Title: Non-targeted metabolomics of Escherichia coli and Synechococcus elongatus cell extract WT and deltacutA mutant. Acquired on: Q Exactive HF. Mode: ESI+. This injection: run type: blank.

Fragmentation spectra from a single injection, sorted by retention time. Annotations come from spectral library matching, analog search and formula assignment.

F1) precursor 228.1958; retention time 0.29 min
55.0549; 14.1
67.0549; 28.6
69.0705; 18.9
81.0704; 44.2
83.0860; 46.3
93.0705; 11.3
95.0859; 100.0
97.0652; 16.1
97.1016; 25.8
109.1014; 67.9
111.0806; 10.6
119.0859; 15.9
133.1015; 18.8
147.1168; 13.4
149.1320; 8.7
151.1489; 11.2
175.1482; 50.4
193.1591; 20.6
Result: Ion formula C13H26NO2+; adduct and structure open. Class: Fatty Acyls.
Annotated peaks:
  193.1591 C13H21O+ (H2O + NH3 lost)
  175.1482 C13H19+ (2 H2O + NH3 lost)
  151.1489 C11H19+ (C2H7NO2 lost)
  149.1320 C11H17+ (C2H9NO2 lost)
  147.1168 C11H15+ (C2H11NO2 lost)
  133.1015 C10H13+ (C3H13NO2 lost)
  119.0859 C9H11+ (C4H15NO2 lost)
  111.0806 C7H11O+ (C6H15NO lost)
  109.1014 C8H13+ (C5H13NO2 lost)
  97.1016 C7H13+ (C6H13NO2 lost)
  97.0652 C6H9O+ (C7H17NO lost)
  95.0859 C7H11+ (C6H15NO2 lost)
  93.0705 C7H9+ (C6H17NO2 lost)
  83.0860 C6H11+ (C7H15NO2 lost)
  81.0704 C6H9+ (C7H17NO2 lost)
  69.0705 C5H9+ (C8H17NO2 lost)
  67.0549 C5H7+ (C8H19NO2 lost)
  55.0549 C4H7+ (C9H19NO2 lost)

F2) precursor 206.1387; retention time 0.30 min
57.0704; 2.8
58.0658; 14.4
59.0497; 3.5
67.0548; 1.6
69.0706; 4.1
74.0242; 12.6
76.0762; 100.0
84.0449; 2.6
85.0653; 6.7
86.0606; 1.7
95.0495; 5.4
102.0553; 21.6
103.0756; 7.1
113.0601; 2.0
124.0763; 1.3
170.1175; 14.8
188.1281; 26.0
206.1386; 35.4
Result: Neutral formula C9H19NO4 ([M+H]+); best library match Dexpanthenol, SMILES CC(C)(CO)C(O)C(=O)NCCCO.
Annotated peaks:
  206.1386 precursor
  188.1281 C9H18NO3+ (H2O lost)
  170.1175 C9H16NO2+ (2 H2O lost)
  124.0763 C7H10NO+ (C2H10O3 lost)
  113.0601 C6H9O2+ (C3H11NO2 lost)
  103.0756 C5H11O2+ (*C(O)C(C)(C)CO)
  102.0553 C4H8NO2+ (*C(=O)NCCCO)
  95.0495 C6H7O+ (C3H13NO3 lost)
  86.0606 C4H8NO+ (C5H12O3 lost)
  85.0653 C5H9O+ (C4H11NO3 lost)
  84.0449 C4H6NO+ (C5H14O3 lost)
  76.0762 C3H10NO+ (C6H10O3 lost)
  74.0242 C2H4NO2+ (C7H16O2 lost)
  69.0706 C5H9+ (C4H11NO4 lost)
  67.0548 C5H7+ (C4H13NO4 lost)
  59.0497 C3H7O+ (C6H13NO3 lost)
  58.0658 C3H8N+ (C6H12O4 lost)
  57.0704 C4H9+ (C5H11NO4 lost)

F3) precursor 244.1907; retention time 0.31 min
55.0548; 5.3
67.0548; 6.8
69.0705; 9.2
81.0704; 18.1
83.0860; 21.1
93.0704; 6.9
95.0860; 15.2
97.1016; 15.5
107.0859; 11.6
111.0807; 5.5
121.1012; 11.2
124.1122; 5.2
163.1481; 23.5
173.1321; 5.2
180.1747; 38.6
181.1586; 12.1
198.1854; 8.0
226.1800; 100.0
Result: Likely formula C13H25NO3 ([M+H]+, ion C13H26NO3+).
Structure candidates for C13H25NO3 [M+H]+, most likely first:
  0.21 13-amino-13-oxotridecanoic acid, NC(=O)CCCCCCCCCCCC(=O)O (in silico)
  0.79 none of these
Annotated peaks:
  226.1800 C13H24NO2+ (H2O lost)
  198.1854 C12H24NO+ (CH2O2 lost)
  181.1586 C12H21O+ (CH5NO2 lost)
  180.1747 C12H22N+ (CH2O2 + H2O lost)
  173.1321 C13H17+ (H9NO3 lost)
  163.1481 C12H19+ (CH7NO3 lost)
  124.1122 C8H14N+ (C5H12O3 lost)
  121.1012 C9H13+ (C4H13NO3 lost)
  111.0807 C7H11O+ (C6H15NO2 lost)
  107.0859 C8H11+ (C5H15NO3 lost)
  97.1016 C7H13+ (C6H13NO3 lost)
  95.0860 C7H11+ (C6H15NO3 lost)
  93.0704 C7H9+ (C6H17NO3 lost)
  83.0860 C6H11+ (C7H15NO3 lost)
  81.0704 C6H9+ (C7H17NO3 lost)
  69.0705 C5H9+ (C8H17NO3 lost)
  67.0548 C5H7+ (C8H19NO3 lost)
  55.0548 C4H7+ (C9H19NO3 lost)

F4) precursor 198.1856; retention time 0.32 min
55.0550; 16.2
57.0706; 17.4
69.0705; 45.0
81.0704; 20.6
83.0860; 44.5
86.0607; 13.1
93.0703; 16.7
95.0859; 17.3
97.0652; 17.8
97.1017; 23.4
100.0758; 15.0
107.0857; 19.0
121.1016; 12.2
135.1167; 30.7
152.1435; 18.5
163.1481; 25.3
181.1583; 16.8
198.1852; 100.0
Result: Ion formula C12H24NO+; adduct and structure open.
Annotated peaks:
  198.1852 precursor
  181.1583 C12H21O+ (NH3 lost)
  163.1481 C12H19+ (H2O + NH3 lost)
  152.1435 C10H18N+ (C2H6O lost)
  135.1167 C10H15+ (C2H9NO lost)
  121.1016 C9H13+ (C3H11NO lost)
  107.0857 C8H11+ (C4H13NO lost)
  100.0758 C5H10NO+ (C7H14 lost)
  97.1017 C7H13+ (C5H11NO lost)
  97.0652 C6H9O+ (C6H15N lost)
  95.0859 C7H11+ (C5H13NO lost)
  93.0703 C7H9+ (C5H15NO lost)
  86.0607 C4H8NO+ (C8H16 lost)
  83.0860 C6H11+ (C6H13NO lost)
  81.0704 C6H9+ (C6H15NO lost)
  69.0705 C5H9+ (C7H15NO lost)
  57.0706 C4H9+ (C8H15NO lost)
  55.0550 C4H7+ (C8H17NO lost)

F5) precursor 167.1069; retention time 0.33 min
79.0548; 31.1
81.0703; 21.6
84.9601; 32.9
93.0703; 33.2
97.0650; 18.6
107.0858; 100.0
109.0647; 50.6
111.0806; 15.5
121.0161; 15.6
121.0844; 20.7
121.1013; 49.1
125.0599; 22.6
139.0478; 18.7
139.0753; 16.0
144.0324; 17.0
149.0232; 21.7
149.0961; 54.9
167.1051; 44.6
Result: Ion formula C10H15O2+; adduct and structure open.
Annotated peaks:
  167.1051 precursor
  149.0961 C10H13O+ (H2O lost)
  139.0753 C8H11O2+ (C2H4 lost)
  125.0599 C7H9O2+ (C3H6 lost)
  121.1013 C9H13+ (CH2O2 lost)
  111.0806 C7H11O+ (C3H4O lost)
  109.0647 C7H9O+ (C3H6O lost)
  107.0858 C8H11+ (C2H4O2 lost)
  97.0650 C6H9O+ (C4H6O lost)
  93.0703 C7H9+ (C3H6O2 lost)
  81.0703 C6H9+ (C4H6O2 lost)
  79.0548 C6H7+ (C4H8O2 lost)

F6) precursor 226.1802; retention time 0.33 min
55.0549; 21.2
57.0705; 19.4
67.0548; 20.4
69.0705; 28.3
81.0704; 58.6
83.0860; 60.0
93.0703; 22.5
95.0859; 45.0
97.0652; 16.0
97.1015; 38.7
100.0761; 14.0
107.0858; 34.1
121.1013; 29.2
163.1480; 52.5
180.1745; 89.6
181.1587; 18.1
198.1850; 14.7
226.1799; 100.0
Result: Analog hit: FA 13:1;O2 | [M+H-H2O]+ | delta -0.9840 | +HN -O. Ion formula C13H24NO2+. Most simply O replaced by NH (such as acid to amide), position undetermined. The scaffold is a hypothesis. Co-elutes with F3, which gives this ion as a fragment: possibly formed in the source.
Annotated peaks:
  226.1799 precursor
  181.1587 C12H21O+ (CH3NO lost)
  180.1745 C12H22N+ (CH2O2 lost)
  163.1480 C12H19+ (CH5NO2 lost)
  121.1013 C9H13+ (C4H11NO2 lost)
  107.0858 C8H11+ (C5H13NO2 lost)
  100.0761 C5H10NO+ (C8H14O lost)
  97.1015 C7H13+ (C6H11NO2 lost)
  97.0652 C6H9O+ (C7H15NO lost)
  95.0859 C7H11+ (C6H13NO2 lost)
  93.0703 C7H9+ (C6H15NO2 lost)
  83.0860 C6H11+ (C7H13NO2 lost)
  81.0704 C6H9+ (C7H15NO2 lost)
  69.0705 C5H9+ (C8H15NO2 lost)
  67.0548 C5H7+ (C8H17NO2 lost)
  57.0705 C4H9+ (C9H15NO2 lost)
  55.0549 C4H7+ (C9H17NO2 lost)

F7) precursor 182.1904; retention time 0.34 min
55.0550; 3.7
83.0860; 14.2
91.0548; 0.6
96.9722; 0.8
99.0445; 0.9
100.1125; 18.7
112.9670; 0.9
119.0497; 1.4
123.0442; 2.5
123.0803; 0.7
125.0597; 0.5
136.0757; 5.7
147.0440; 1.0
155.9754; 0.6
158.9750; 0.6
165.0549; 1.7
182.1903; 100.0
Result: Ion formula C12H24N+; adduct and structure open.
Annotated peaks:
  182.1903 precursor
  100.1125 C6H14N+ (C6H10 lost)
  83.0860 C6H11+ (C6H13N lost)
  55.0550 C4H7+ (C8H17N lost)

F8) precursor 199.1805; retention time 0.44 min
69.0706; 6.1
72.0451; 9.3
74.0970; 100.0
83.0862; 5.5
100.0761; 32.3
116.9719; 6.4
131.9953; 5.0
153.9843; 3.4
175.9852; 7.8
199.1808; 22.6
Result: Likely formula C11H22N2O ([M+H]+, ion C11H23N2O+). Class: Organic carbonic acids and derivatives.
Structure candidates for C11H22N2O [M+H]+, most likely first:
  0.20 3-cyclohexyl-1,1-diethylurea, CCN(CC)C(=O)NC1CCCCC1
  0.80 none of these
Annotated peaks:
  199.1808 precursor
  100.0761 C5H10NO+ (C6H13N lost)
  83.0862 C6H11+ (C5H12N2O lost)
  74.0970 C4H12N+ (C7H11NO lost)
  72.0451 C3H6NO+ (C8H17N lost)
  69.0706 C5H9+ (C6H14N2O lost)

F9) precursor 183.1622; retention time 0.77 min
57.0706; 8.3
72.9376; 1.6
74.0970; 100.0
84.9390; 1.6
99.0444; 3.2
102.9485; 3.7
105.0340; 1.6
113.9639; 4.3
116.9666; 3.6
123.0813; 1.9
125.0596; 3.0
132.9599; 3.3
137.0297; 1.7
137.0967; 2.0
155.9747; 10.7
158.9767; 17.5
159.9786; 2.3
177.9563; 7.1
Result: No confident match or formula.

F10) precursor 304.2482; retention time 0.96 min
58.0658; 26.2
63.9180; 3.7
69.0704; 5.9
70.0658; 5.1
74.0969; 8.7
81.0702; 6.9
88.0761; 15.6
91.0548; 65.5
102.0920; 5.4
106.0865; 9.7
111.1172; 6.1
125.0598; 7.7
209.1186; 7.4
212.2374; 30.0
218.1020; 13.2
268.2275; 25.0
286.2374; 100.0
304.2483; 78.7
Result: Ion formula C16H34NO4+; adduct and structure open.
Annotated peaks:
  304.2483 precursor
  286.2374 C16H32NO3+ (H2O lost)
  268.2275 C16H30NO2+ (2 H2O lost)
  212.2374 C14H30N+ (C2H4O4 lost)
  125.0598 C7H9O2+ (C9H25NO2 lost)
  111.1172 C8H15+ (C8H19NO4 lost)
  91.0548 C7H7+
  81.0702 C6H9+
  69.0704 C5H9+

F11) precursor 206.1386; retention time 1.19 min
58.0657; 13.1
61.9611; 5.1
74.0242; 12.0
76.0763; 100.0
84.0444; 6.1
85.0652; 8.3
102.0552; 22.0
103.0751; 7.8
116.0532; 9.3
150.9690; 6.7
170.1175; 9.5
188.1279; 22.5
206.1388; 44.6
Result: Dexpanthenol, C9H19NO4, [M+H]+, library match (level 2). SMILES CC(C)(CO)C(O)C(=O)NCCCO.
Annotated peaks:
  206.1388 precursor
  188.1279 C9H18NO3+ (H2O lost)
  170.1175 C9H16NO2+ (2 H2O lost)
  103.0751 C5H11O2+ (*C(O)C(C)(C)CO)
  102.0552 C4H8NO2+ (*C(=O)NCCCO)
  85.0652 C5H9O+ (C4H11NO3 lost)
  84.0444 C4H6NO+ (C5H14O3 lost)
  76.0763 C3H10NO+ (C6H10O3 lost)
  74.0242 C2H4NO2+ (C7H16O2 lost)
  58.0657 C3H8N+ (C6H12O4 lost)

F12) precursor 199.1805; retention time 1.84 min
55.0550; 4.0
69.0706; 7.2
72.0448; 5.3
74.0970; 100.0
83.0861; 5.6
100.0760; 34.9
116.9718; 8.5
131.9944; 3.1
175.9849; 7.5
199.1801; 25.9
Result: Likely formula C11H22N2O ([M+H]+, ion C11H23N2O+).
Structure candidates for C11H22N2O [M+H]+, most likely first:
  0.20 3-cyclohexyl-1,1-diethylurea, CCN(CC)C(=O)NC1CCCCC1
  0.80 none of these
Annotated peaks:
  199.1801 precursor
  100.0760 C5H10NO+ (C6H13N lost)
  83.0861 C6H11+ (C5H12N2O lost)
  74.0970 C4H12N+ (C7H11NO lost)
  72.0448 C3H6NO+ (C8H17N lost)
  69.0706 C5H9+ (C6H14N2O lost)
  55.0550 C4H7+ (C7H16N2O lost)

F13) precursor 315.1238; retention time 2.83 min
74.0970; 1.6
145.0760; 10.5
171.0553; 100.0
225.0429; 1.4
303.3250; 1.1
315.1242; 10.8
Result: Likely formula C19H14N4O ([M+H]+, ion C19H15N4O+).
Structure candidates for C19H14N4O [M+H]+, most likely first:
  0.17 1,3-di(quinolin-6-yl)urea, O=C(Nc1ccc2ncccc2c1)Nc1ccc2ncccc2c1
  0.09 1,3-di(quinolin-8-yl)urea, O=C(Nc1cccc2cccnc12)Nc1cccc2cccnc12
  0.05 1,3-di(quinolin-5-yl)urea, O=C(Nc1cccc2ncccc12)Nc1cccc2ncccc12
  0.05 1,3-di(isoquinolin-5-yl)urea, O=C(Nc1cccc2cnccc12)Nc1cccc2cnccc12
  0.05 1,3-bis(1,8-naphthyridin-2-yl)propan-2-one, O=C(Cc1ccc2cccnc2n1)Cc1ccc2cccnc2n1
  0.59 none of these
Annotated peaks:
  315.1242 precursor
  171.0553 C10H7N2O+ (C9H8N2 lost)
  145.0760 C9H9N2+ (C10H6N2O lost)

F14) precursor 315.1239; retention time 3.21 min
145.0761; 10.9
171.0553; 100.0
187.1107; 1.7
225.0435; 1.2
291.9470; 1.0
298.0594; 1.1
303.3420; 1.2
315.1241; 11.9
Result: Likely formula C19H14N4O ([M+H]+, ion C19H15N4O+).
Structure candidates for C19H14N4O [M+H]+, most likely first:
  0.27 1,3-di(quinolin-6-yl)urea, O=C(Nc1ccc2ncccc2c1)Nc1ccc2ncccc2c1
  0.07 1,3-di(quinolin-8-yl)urea, O=C(Nc1cccc2cccnc12)Nc1cccc2cccnc12
  0.04 1,3-di(isoquinolin-5-yl)urea, O=C(Nc1cccc2cnccc12)Nc1cccc2cnccc12
  0.03 1,3-di(quinolin-5-yl)urea, O=C(Nc1cccc2ncccc12)Nc1cccc2ncccc12
  0.59 none of these
Annotated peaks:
  315.1241 precursor
  171.0553 C10H7N2O+ (C9H8N2 lost)
  145.0761 C9H9N2+ (C10H6N2O lost)

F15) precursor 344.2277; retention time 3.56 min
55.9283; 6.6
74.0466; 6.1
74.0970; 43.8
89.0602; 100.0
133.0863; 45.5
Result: Ion formula C14H34NO8+; adduct and structure open. Class: Organooxygen compounds.
Annotated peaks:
  133.0863 C6H13O3+
  89.0602 C4H9O2+

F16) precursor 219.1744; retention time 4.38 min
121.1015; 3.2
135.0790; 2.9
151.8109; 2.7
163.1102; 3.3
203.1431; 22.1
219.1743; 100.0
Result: Ion formula C15H23O+; adduct and structure open.
Annotated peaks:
  219.1743 precursor
  203.1431 C14H19O+ (CH4 lost)
  121.1015 C9H13+ (C6H10O lost)

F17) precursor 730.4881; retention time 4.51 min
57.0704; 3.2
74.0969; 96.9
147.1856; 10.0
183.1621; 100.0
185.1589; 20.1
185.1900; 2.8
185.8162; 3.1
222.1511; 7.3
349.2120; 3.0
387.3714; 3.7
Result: Unassigned.

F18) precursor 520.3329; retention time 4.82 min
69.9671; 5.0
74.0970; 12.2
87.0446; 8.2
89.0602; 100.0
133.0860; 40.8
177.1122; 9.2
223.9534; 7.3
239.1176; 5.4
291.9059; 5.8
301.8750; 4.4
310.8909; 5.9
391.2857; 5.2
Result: C22H46O12, seen as [M+NH4]+; assigned to undecaethylene glycol, OCCOCCOCCOCCOCCOCCOCCOCCOCCOCCOCCO.
Structure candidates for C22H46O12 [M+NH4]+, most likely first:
  0.93 undecaethylene glycol, OCCOCCOCCOCCOCCOCCOCCOCCOCCOCCOCCO
  0.07 none of these
Annotated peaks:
  177.1122 C8H17O4+ (*CCOCCOCCOCCO)
  133.0860 C6H13O3+ (*CCOCCOCCO)
  89.0602 C4H9O2+ (*CCOCCO)
  87.0446 C4H7O2+

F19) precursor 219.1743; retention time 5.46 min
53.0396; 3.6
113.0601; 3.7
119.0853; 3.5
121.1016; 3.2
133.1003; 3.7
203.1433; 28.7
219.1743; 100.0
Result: Likely formula C15H22O ([M+H]+, ion C15H23O+).
Structure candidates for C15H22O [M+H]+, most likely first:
  0.31 3,5-Di-tert-butylbenzaldehyde, CC(C)(C)c1cc(C=O)cc(C(C)(C)C)c1
  0.69 none of these
Annotated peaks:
  219.1743 precursor
  203.1433 C14H19O+ (CH4 lost)
  121.1016 C9H13+ (C6H10O lost)
  119.0853 C9H11+ (C6H12O lost)
  53.0396 C4H5+ (C11H18O lost)

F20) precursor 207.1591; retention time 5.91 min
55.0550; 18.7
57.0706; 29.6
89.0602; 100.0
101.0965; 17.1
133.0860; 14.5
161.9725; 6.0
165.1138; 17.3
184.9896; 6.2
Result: C10H22O4, seen as [M+H]+; assigned to Triethylene glycol monobutyl ether, CCCCOCCOCCOCCO.
Structure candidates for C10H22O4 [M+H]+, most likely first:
  0.90 Triethylene glycol monobutyl ether, CCCCOCCOCCOCCO
  0.10 none of these
Annotated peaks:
  133.0860 C6H13O3+ (*CCOCCOCCO)
  101.0965 C6H13O+ (*CCOCCCC)
  89.0602 C4H9O2+ (*CCOCCO)
  57.0706 C4H9+ (*CCCC)
  55.0550 C4H7+ (C6H16O4 lost)

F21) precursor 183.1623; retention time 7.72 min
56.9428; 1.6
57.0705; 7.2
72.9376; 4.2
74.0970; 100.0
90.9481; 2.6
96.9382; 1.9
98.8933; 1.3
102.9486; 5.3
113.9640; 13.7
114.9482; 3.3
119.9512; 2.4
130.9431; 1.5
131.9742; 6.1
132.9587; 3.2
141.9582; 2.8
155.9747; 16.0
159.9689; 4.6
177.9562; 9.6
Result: Unknown.

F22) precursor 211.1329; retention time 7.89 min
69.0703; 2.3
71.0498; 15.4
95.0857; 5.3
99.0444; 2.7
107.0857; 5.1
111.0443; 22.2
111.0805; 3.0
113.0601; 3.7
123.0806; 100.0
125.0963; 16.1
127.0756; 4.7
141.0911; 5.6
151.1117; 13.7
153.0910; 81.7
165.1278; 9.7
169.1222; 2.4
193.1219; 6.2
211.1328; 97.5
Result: Ion formula C12H19O3+; adduct and structure open.
Annotated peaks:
  211.1328 precursor
  193.1219 C12H17O2+ (H2O lost)
  165.1278 C11H17O+ (CH2O2 lost)
  153.0910 C9H13O2+ (C3H6O lost)
  151.1117 C10H15O+ (C2H4O2 lost)
  141.0911 C8H13O2+ (C4H6O lost)
  127.0756 C7H11O2+ (C5H8O lost)
  125.0963 C8H13O+ (C4H6O2 lost)
  123.0806 C8H11O+ (C4H8O2 lost)
  111.0443 C6H7O2+ (C6H12O lost)
  107.0857 C8H11+ (C4H8O3 lost)
  95.0857 C7H11+ (C5H8O3 lost)
  71.0498 C4H7O+ (C8H12O2 lost)

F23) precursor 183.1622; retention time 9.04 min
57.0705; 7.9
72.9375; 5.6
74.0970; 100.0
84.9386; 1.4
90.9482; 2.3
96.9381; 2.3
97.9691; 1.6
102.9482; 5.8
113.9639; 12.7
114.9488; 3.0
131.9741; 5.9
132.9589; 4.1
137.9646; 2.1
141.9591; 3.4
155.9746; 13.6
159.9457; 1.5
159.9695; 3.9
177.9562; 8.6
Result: No confident match or formula.

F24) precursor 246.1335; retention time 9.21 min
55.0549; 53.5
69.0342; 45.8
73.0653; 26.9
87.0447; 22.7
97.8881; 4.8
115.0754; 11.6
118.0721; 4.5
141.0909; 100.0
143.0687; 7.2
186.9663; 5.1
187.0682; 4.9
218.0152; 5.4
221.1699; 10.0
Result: Ion formula C11H20NO5+; adduct and structure open.
Annotated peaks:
  141.0909 C8H13O2+ (C3H7NO3 lost)
  115.0754 C6H11O2+ (C5H9NO3 lost)
  87.0447 C4H7O2+ (C7H13NO3 lost)
  73.0653 C4H9O+ (C7H11NO4 lost)
  69.0342 C4H5O+ (C7H15NO4 lost)
  55.0549 C4H7+ (C7H13NO5 lost)

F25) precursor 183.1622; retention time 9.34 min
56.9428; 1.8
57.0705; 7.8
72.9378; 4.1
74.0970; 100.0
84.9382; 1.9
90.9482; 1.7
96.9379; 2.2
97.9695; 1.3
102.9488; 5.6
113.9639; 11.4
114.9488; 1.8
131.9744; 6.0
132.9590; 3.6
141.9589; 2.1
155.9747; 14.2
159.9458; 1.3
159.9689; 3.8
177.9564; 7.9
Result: Not annotated.

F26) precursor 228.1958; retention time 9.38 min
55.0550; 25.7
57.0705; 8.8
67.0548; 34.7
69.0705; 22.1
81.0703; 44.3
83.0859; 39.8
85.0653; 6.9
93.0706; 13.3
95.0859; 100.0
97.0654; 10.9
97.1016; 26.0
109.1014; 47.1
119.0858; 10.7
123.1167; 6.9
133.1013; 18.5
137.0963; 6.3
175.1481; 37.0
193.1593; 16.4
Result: Ion formula C13H26NO2+; adduct and structure open. Class: Fatty Acyls.
Annotated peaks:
  193.1593 C13H21O+ (H2O + NH3 lost)
  175.1481 C13H19+ (2 H2O + NH3 lost)
  133.1013 C10H13+ (C3H13NO2 lost)
  123.1167 C9H15+ (C4H11NO2 lost)
  119.0858 C9H11+ (C4H15NO2 lost)
  109.1014 C8H13+ (C5H13NO2 lost)
  97.1016 C7H13+ (C6H13NO2 lost)
  97.0654 C6H9O+ (C7H17NO lost)
  95.0859 C7H11+ (C6H15NO2 lost)
  93.0706 C7H9+ (C6H17NO2 lost)
  85.0653 C5H9O+ (C8H17NO lost)
  83.0859 C6H11+ (C7H15NO2 lost)
  81.0703 C6H9+ (C7H17NO2 lost)
  69.0705 C5H9+ (C8H17NO2 lost)
  67.0548 C5H7+ (C8H19NO2 lost)
  57.0705 C4H9+ (C9H17NO2 lost)
  55.0550 C4H7+ (C9H19NO2 lost)

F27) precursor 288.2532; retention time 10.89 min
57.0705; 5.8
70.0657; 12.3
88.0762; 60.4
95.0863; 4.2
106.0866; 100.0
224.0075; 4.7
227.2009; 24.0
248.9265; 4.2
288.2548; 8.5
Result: [M+H]+ of Lauryl diethanolamide (C16H33NO3); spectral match. CCCCCCCCCCCC(=O)N(CCO)CCO Chain isomers are possible.
Annotated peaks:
  288.2548 precursor
  227.2009 C14H27O2+ (C2H7NO lost)
  106.0866 C4H12NO2+ (C12H22O lost)
  95.0863 C7H11+ (C9H23NO3 lost)
  88.0762 C4H10NO+
  70.0657 C4H8N+
  57.0705 C4H9+

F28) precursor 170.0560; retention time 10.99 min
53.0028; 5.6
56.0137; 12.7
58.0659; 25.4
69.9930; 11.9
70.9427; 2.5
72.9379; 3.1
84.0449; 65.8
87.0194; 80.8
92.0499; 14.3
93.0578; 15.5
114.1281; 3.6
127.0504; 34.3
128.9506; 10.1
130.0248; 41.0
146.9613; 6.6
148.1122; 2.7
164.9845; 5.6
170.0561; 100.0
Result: Likely formula C6H7N3O3 ([M+H]+, ion C6H8N3O3+).
Structure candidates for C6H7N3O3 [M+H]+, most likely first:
  0.12 6-prop-2-enoxy-1H-1,3,5-triazine-2,4-dione, C=CCOc1nc(=O)[nH]c(=O)[nH]1
  0.12 1-prop-2-enyl-1,3,5-triazinane-2,4,6-trione, C=CCn1c(=O)[nH]c(=O)[nH]c1=O
  0.76 none of these
Annotated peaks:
  170.0561 precursor
  130.0248 C3H4N3O3+ (C3H4 lost)
  127.0504 C5H7N2O2+ (HNCO lost)
  87.0194 C2H3N2O2+ (C4H5NO lost)
  84.0449 C4H6NO+ (C2H2N2O2 lost)
  69.9930 C2NO2+ (C4H8N2O lost)
  58.0659 C3H8N+ (C3N2O3 lost)
  56.0137 C2H2NO+ (C4H6N2O2 lost)
  53.0028 C3HO+ (C3H7N3O2 lost)

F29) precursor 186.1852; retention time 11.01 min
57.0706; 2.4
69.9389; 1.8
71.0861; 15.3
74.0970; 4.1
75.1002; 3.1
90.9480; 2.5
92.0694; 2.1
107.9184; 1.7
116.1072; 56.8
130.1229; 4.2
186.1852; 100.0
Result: Likely formula C11H23NO ([M+H]+, ion C11H24NO+).
Structure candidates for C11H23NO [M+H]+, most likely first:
  0.12 CCC(C)CNC(=O)C(C)C(C)C (in silico)
  0.07 3-methyl-N-(2-methylbutyl)pentanamide, CCC(C)CNC(=O)CC(C)CC
  0.04 N-[(2S)-2-methylbutyl]hexanamide, CCCCCC(=O)NCC(C)CC
  0.77 none of these
Annotated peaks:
  186.1852 precursor
  130.1229 C7H16NO+ (C4H8 lost)
  116.1072 C6H14NO+ (C5H10 lost)
  74.0970 C4H12N+ (C7H12O lost)
  71.0861 C5H11+ (C6H13NO lost)
  57.0706 C4H9+ (C7H15NO lost)
